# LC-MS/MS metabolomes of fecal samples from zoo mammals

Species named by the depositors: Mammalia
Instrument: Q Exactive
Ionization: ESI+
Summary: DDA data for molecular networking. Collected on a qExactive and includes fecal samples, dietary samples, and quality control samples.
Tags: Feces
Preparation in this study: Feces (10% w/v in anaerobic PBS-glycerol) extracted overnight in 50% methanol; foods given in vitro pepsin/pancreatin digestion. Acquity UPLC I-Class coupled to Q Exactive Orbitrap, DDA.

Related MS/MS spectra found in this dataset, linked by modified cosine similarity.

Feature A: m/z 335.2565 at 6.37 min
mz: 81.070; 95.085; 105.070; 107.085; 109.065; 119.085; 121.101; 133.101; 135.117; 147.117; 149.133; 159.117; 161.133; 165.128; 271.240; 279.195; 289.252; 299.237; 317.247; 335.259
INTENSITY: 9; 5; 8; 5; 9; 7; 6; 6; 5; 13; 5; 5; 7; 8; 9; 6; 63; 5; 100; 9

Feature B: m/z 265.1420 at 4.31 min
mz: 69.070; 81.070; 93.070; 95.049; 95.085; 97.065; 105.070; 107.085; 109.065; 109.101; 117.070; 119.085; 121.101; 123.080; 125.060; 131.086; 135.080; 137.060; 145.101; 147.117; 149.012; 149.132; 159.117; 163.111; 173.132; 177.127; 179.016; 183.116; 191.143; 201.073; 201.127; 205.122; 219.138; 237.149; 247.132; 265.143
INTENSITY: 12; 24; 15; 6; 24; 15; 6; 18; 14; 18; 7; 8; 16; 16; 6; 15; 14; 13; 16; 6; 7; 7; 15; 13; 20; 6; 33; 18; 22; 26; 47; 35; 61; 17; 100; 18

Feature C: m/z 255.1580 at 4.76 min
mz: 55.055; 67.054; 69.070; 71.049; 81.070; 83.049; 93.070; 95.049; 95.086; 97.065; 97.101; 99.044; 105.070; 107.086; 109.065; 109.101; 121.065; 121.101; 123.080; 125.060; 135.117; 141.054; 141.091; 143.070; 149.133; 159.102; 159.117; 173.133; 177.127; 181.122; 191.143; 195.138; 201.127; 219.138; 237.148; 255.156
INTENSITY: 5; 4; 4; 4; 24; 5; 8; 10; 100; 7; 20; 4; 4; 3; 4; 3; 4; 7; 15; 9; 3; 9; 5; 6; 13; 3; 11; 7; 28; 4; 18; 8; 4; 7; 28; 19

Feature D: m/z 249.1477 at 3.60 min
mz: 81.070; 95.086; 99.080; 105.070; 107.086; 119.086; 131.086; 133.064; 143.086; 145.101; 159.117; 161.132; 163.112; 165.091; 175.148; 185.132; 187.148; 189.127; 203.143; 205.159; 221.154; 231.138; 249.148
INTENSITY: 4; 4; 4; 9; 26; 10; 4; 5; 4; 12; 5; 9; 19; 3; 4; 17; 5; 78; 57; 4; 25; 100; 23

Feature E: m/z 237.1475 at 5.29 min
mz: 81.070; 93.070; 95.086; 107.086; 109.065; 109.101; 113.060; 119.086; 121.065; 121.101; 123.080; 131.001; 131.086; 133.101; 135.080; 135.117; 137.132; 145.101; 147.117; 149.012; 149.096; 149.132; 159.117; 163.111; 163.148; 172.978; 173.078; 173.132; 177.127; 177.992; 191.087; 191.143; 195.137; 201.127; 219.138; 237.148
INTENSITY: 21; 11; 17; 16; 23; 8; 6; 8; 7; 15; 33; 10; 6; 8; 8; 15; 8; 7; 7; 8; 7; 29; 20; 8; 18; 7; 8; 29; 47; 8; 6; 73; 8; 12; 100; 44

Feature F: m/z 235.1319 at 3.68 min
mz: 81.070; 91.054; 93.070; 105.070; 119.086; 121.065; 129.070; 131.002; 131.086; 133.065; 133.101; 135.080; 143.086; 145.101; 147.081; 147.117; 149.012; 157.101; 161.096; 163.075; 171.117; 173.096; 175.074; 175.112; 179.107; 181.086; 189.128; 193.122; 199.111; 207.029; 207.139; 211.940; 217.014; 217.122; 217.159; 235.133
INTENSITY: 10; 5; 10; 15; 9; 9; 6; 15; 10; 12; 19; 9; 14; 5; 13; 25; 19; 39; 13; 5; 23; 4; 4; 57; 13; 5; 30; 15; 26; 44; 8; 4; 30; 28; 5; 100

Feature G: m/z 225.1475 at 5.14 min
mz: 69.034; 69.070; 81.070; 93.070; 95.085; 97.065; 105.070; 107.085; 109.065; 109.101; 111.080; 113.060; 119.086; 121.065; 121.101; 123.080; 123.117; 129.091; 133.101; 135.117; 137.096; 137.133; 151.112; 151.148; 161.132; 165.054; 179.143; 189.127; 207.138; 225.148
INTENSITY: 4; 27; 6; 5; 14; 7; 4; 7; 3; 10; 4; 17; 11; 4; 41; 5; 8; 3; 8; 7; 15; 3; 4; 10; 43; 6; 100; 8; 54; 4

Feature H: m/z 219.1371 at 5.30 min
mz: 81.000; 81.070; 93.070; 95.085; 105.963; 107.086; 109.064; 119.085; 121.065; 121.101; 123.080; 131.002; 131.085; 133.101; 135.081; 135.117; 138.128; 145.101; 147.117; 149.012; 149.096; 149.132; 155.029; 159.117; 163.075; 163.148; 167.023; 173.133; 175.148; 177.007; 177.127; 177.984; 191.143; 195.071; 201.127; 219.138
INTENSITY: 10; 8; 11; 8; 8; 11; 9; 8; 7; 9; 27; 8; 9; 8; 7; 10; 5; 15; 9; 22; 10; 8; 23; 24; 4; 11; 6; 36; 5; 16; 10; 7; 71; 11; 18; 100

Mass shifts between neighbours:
E to B: +27.994, +CO
E to A: +98.109, +C7H14
G to E: +12.000, +C
E to D: +12.000, +C
H to E: +18.010, +H2O
F to E: +2.016, +H2
E to C: +18.010, +H2O

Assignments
B: [M+H]+ of C15H20O4; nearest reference CC(C(=O)O)=C1CCC2(C)CCC(=O)C(C)C2C1=O, or a close isomer.
E: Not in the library, but it fragments like Terrecyclic Acid (C=C1C(=O)CC2C3CCC(C(=O)O)C12CC3(C)C) offset by -12.0000 = -C. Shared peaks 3, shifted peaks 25. So [M+H]+ of C14H20O3. The link is tentative.
A: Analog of Steviol (C=C1CC23CCC4C(C)(C(=O)O)CCCC4(C)C2CCC1(O)C3); mass difference +16.0313, +CH4. 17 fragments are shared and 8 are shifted. Formula C21H34O3, [M+H]+. The scaffold is a hypothesis.
G: C13H21O3+; most likely C13H20O3 as [M+H]+. No structure assigned.
D: The ion is C15H21O3+. Class: Prenol lipids.
H: The ion is C14H19O2+. Possibly an in-source product of E.
F: The ion is C14H19O3+.
C: The ion is C14H23O4+.
